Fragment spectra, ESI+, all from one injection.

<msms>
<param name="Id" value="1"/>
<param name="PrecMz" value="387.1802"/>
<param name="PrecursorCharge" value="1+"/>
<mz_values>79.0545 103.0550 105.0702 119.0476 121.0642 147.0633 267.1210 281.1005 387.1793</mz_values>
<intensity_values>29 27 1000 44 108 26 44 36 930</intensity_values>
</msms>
Likely formula C22H26O6 ([M+H]+, ion C22H27O6+). Confidence 0.90. Eluted at 0.6 min.
Possible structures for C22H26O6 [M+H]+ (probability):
  Cc1ccc(C2OC3COC(c4ccc(C)cc4)OC3C(C(O)CO)O2)cc1: 0.51
  Cc1ccc(C2OCC(C3OC(c4ccc(C)cc4)OC3C(O)CO)O2)cc1: 0.05
  Cc1ccc(C2OCC(C(O)C(O)C3COC(c4ccc(C)cc4)O3)O2)cc1: 0.04
  none of these: 0.40
Peaks:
  105.0702: C8H9+
  119.0476: C8H7O+
  121.0642: C8H9O+
  267.1210: C14H19O5+
  387.1793: C22H27O6+ precursor

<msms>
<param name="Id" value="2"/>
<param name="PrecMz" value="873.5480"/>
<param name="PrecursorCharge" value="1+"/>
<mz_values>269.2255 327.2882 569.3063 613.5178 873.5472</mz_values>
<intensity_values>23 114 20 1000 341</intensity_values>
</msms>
Lipid PI 37:4 (C46H81O13P, [M+H]+); chains and positions are not fixed. Confidence 1.00. Eluted at 5.5 min.
Peaks:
  327.2882: C20H39O3+
  613.5178: C40H69O4+
  873.5472: C46H82O13P+ precursor

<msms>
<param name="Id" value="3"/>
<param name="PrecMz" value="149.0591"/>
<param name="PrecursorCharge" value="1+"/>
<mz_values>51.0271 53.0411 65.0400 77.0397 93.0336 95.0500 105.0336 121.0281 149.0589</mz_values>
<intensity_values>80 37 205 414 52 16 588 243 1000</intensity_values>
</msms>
Composition C9H9O2+; not identified further. Confidence 1.00. Eluted at 0.7 min.
Possible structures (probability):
  2-Hydroxyethyl benzoate, O=C(OCCO)c1ccccc1 as [M+H-H2O]+: 0.39
  2-phenyl-1,3-dioxolan-2-ol, OC1(c2ccccc2)OCCO1 as [M+H-H2O]+: 0.06
  Vinyl benzoate, C=COC(=O)c1ccccc1 as [M+H]+: 0.06
  Cinnamic acid, O=C(O)C=Cc1ccccc1 as [M+H]+: 0.04
  none of these: 0.45
Peaks:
  77.0397: C6H5+ loss of C3H4O2
  93.0336: C6H5O+ loss of C3H4O
  105.0336: C7H5O+ loss of C2H4O
  121.0281: C7H5O2+ loss of C2H4
  149.0589: C9H9O2+ precursor

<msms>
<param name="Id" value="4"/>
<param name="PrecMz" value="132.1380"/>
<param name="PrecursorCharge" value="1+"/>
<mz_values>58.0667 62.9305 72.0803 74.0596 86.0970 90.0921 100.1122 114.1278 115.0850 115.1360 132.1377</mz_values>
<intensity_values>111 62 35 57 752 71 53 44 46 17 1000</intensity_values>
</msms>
Likely formula C7H17NO ([M+H]+, ion C7H18NO+). Class: Organonitrogen compounds. Confidence 0.91. Eluted at 6.9 min.
Peaks:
  72.0803: C4H10N+ loss of C3H8O
  74.0596: C3H8NO+ loss of C4H10
  86.0970: C5H12N+ loss of C2H6O
  90.0921: C4H12NO+ loss of C3H6
  100.1122: C6H14N+ loss of CH4O
  114.1278: C7H16N+ loss of H2O
  132.1377: C7H18NO+ precursor

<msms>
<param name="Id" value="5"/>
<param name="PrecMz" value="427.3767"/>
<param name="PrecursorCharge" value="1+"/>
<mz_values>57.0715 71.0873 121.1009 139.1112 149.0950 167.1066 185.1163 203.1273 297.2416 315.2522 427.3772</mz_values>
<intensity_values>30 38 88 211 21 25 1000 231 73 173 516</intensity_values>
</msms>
Level 3: related to the [M+H]+ ion of Di(2-ethylhexyl) adipate, CCCCC(CC)COC(=O)CCCCC(=O)OCC(CC)CCCC, with +C4H8 (+56.0626 Da). (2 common, 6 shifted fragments) So [M+H]+ of C26H50O4. The link is tentative. Eluted at 5.7 min.
Peaks:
  167.1066: C10H15O2+
  185.1163: C10H17O3+
  203.1273: C10H19O4+
  297.2416: C18H33O3+
  315.2522: C18H35O4+
  427.3772: C26H51O4+ precursor

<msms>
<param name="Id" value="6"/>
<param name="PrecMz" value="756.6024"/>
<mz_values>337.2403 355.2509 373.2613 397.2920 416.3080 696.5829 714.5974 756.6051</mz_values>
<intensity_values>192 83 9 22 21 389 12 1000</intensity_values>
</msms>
No annotation. Eluted at 9.3 min.

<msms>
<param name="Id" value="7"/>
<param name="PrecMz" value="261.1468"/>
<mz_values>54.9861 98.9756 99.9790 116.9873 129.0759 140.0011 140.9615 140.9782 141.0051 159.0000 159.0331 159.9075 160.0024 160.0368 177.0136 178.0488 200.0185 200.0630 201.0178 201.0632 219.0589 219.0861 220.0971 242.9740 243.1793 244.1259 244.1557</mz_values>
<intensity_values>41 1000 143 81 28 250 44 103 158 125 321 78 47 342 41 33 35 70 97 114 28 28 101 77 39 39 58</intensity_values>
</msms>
Unassigned. Eluted at 7.7 min.

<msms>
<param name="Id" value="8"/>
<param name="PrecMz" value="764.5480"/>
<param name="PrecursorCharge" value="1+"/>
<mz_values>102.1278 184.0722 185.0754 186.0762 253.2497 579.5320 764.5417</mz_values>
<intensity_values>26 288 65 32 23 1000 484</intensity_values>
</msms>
Lipid PS 34:0 (C40H78NO10P, [M+H]+); chains and positions are not fixed. Confidence 1.00. Eluted at 8.0 min.
Peaks:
  184.0722: C5H15NO4P+
  579.5320: C37H71O4+
  764.5417: C40H79NO10P+ precursor

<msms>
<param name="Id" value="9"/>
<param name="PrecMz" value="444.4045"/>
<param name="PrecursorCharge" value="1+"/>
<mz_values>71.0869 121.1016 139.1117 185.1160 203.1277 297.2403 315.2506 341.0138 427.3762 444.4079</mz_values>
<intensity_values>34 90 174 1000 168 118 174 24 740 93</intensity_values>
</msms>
Likely formula C26H50O4 ([M+NH4]+, ion C26H54NO4+). Class: Fatty Acyls. Confidence 1.00. Eluted at 5.5 min.
Possible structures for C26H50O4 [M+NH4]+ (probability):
  Dioctyl sebacate, CCCCCCCCOC(=O)CCCCCCCCC(=O)OCCCCCCCC: 0.30
  bis (2ethylhexyl) sebacate, CCCCC(CC)COC(=O)CCCCCCCCC(=O)OCC(CC)CCCC: 0.09
  bis(6-methylheptyl) decanedioate, CC(C)CCCCCOC(=O)CCCCCCCCC(=O)OCCCCCC(C)C: 0.07
  none of these: 0.54
Peaks:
  121.1016: C9H13+
  139.1117: C9H15O+
  185.1160: C10H17O3+
  203.1277: C10H19O4+
  315.2506: C18H35O4+
  427.3762: C26H51O4+ loss of NH3
  444.4079: C26H54NO4+ precursor

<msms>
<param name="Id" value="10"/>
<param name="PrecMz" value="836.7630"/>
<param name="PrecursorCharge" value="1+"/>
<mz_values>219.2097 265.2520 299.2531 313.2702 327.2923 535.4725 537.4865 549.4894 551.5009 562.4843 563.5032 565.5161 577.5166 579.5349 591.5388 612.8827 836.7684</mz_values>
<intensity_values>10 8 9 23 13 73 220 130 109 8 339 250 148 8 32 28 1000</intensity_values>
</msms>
Likely formula C52H98O6 ([M+NH4]+, ion C52H102NO6+). Class: Glycerolipids. Confidence 0.99. Eluted at 10.5 min.
Peaks:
  313.2702: C19H37O3+
  535.4725: C34H63O4+
  537.4865: C34H65O4+
  549.4894: C35H65O4+
  551.5009: C35H67O4+
  563.5032: C36H67O4+
  565.5161: C36H69O4+
  577.5166: C37H69O4+
  836.7684: C52H102NO6+ precursor

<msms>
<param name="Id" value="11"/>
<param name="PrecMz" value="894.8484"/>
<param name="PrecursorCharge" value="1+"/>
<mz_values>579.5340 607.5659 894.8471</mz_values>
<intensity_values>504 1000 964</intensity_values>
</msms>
Likely formula C56H108O6 ([M+NH4]+, ion C56H112NO6+). Class: Glycerolipids. Confidence 0.99. Eluted at 11.1 min.
Peaks:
  579.5340: C37H71O4+
  607.5659: C39H75O4+
  894.8471: C56H112NO6+ precursor

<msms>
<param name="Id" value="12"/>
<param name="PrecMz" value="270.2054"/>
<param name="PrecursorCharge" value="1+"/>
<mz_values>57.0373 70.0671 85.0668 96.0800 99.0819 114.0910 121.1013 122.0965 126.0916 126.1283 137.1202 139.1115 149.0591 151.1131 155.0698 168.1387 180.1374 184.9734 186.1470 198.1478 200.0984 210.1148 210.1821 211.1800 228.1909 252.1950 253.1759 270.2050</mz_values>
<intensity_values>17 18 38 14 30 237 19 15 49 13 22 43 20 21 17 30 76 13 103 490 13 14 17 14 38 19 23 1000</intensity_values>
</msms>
Tentative composition C15H28NO3+. Confidence 0.79. Eluted at 0.5 min.
Peaks:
  114.0910: C6H12NO+
  126.0916: C7H12NO+
  139.1115: C9H15O+
  168.1387: C10H18NO+
  180.1374: C11H18NO+ loss of C4H10O2
  186.1470: C10H20NO2+ loss of C5H8O
  198.1478: C11H20NO2+ loss of C4H8O
  270.2050: C15H28NO3+ precursor

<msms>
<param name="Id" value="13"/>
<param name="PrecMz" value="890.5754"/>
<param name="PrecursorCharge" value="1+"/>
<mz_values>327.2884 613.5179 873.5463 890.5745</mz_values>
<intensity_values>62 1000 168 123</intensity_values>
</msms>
Likely formula C46H81O13P ([M+NH4]+, ion C46H85NO13P+). Class: Glycerophospholipids. Confidence 0.99. Eluted at 5.5 min.
Peaks:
  327.2884: C20H39O3+
  613.5179: C40H69O4+
  873.5463: C46H82O13P+ loss of NH3
  890.5745: C46H85NO13P+ precursor

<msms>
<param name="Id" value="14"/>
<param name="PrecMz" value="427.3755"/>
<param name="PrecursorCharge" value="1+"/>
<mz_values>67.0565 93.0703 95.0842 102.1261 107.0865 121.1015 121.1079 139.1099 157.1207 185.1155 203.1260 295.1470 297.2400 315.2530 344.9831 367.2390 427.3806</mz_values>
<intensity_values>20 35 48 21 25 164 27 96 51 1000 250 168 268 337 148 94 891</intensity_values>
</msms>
Likely formula C26H50O4 ([M+H]+, ion C26H51O4+). Class: Fatty Acyls. Confidence 0.97. Eluted at 6.7 min.
Possible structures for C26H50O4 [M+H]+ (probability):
  Dioctyl sebacate, CCCCCCCCOC(=O)CCCCCCCCC(=O)OCCCCCCCC: 0.30
  bis (2ethylhexyl) sebacate, CCCCC(CC)COC(=O)CCCCCCCCC(=O)OCC(CC)CCCC: 0.14
  bis(6-methylheptyl) decanedioate, CC(C)CCCCCOC(=O)CCCCCCCCC(=O)OCCCCCC(C)C: 0.04
  none of these: 0.52
Peaks:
  95.0842: C7H11+
  121.1015: C9H13+
  139.1099: C9H15O+
  157.1207: C9H17O2+
  185.1155: C10H17O3+
  203.1260: C10H19O4+
  297.2400: C18H33O3+
  315.2530: C18H35O4+
  427.3806: C26H51O4+ precursor

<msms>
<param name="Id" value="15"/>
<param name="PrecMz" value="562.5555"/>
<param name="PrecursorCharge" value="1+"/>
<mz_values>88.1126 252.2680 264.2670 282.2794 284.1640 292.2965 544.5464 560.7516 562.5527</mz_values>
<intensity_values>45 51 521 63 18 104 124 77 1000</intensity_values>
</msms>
Lipid: Cer 18:1;O2/19:0 (C37H73NO3, [M+H-H2O]+). Double-bond positions are not determined. Eluted at 7.8 min.
Peaks:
  88.1126: C5H14N+
  252.2680: C17H34N+
  264.2670: C18H34N+
  282.2794: C18H36NO+
  292.2965: C20H38N+
  544.5464: C37H70NO+ loss of H2O
  562.5527: C37H72NO2+ precursor

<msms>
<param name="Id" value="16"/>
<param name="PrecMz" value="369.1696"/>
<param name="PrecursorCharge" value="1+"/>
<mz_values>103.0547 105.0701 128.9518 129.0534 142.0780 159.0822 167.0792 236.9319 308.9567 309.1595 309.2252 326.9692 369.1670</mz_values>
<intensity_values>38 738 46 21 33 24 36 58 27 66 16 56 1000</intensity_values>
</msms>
Composition C22H25O5+; not identified further. Another ion of the same compound would help confirm this. Confidence 0.92. Eluted at 0.6 min.
Peaks:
  103.0547: C8H7+
  105.0701: C8H9+
  369.1670: C22H25O5+ precursor

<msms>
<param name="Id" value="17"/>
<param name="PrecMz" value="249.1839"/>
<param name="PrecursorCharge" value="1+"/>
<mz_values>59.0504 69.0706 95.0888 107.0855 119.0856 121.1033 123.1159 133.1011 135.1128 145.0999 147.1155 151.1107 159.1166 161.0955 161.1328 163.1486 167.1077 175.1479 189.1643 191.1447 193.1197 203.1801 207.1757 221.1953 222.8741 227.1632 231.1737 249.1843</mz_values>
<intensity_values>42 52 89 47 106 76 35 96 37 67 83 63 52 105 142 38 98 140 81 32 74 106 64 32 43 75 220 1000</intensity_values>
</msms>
Composition C16H25O2+; not identified further. Confidence 1.00. Eluted at 0.7 min.
Peaks:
  59.0504: C3H7O+
  69.0706: C5H9+
  107.0855: C8H11+
  119.0856: C9H11+
  123.1159: C9H15+
  133.1011: C10H13+
  145.0999: C11H13+
  147.1155: C11H15+
  151.1107: C10H15O+ loss of C6H10O
  159.1166: C12H15+ loss of C4H10O2
  161.0955: C11H13O+ loss of C5H12O
  161.1328: C12H17+ loss of C4H8O2
  163.1486: C12H19+ loss of C4H6O2
  167.1077: C10H15O2+ loss of C6H10
  175.1479: C13H19+ loss of C3H6O2
  189.1643: C14H21+ loss of C2H4O2
  203.1801: C15H23+ loss of CH2O2
  207.1757: C14H23O+ loss of C2H2O
  231.1737: C16H23O+ loss of H2O
  249.1843: C16H25O2+ precursor

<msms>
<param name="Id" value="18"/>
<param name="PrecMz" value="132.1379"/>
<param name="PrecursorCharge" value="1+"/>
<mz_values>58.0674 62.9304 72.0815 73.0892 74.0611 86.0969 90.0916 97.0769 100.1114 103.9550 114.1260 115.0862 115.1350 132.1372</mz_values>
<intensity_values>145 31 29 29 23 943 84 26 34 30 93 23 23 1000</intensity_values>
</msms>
Likely formula C7H17NO ([M+H]+, ion C7H18NO+). Class: Organonitrogen compounds. Confidence 0.91. Eluted at 8.0 min.
Peaks:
  86.0969: C5H12N+ loss of C2H6O
  90.0916: C4H12NO+ loss of C3H6
  114.1260: C7H16N+ loss of H2O
  132.1372: C7H18NO+ precursor

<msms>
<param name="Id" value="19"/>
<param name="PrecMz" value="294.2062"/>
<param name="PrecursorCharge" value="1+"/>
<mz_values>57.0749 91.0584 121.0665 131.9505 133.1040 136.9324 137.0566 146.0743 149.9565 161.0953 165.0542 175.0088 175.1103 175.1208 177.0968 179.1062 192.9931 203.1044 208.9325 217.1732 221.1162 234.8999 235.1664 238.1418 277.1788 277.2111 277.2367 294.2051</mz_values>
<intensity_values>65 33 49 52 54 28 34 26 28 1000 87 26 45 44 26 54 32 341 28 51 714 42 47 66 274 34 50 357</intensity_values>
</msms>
Composition C17H28NO3+; not identified further. Confidence 1.00. Eluted at 1.0 min.
Peaks:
  161.0953: C11H13O+
  165.0542: C9H9O3+
  175.1103: C12H15O+
  179.1062: C11H15O2+
  221.1162: C13H17O3+ loss of C4H11N
  235.1664: C15H23O2+ loss of C2H5NO
  238.1418: C13H20NO3+ loss of C4H8
  277.1788: C17H25O3+ loss of NH3
  294.2051: C17H28NO3+ precursor

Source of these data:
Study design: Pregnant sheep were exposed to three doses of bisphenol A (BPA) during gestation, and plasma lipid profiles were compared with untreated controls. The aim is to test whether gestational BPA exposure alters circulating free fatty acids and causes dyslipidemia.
Material: lipid standards
Run type: standard
Study: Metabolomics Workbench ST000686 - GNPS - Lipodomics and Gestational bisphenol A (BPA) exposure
